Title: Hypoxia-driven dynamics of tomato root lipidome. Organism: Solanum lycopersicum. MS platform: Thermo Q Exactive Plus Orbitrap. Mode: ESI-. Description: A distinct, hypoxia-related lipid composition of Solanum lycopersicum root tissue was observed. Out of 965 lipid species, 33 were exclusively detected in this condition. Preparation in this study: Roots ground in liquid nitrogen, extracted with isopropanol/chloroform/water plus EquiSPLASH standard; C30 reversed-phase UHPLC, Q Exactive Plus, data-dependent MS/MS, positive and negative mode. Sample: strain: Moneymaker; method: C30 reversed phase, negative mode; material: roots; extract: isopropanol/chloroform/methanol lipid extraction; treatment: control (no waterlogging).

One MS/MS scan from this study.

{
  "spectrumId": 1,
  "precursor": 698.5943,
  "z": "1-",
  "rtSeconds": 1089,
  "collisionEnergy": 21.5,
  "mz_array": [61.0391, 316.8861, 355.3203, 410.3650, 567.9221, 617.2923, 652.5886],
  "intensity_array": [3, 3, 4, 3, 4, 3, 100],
  "annotation": ["", "", "", "", "", "", "C40H78NO5- loss of CH2O2"]
}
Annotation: Composition C41H80NO7-; not identified further. Class: Sphingolipids. Confidence 0.98.
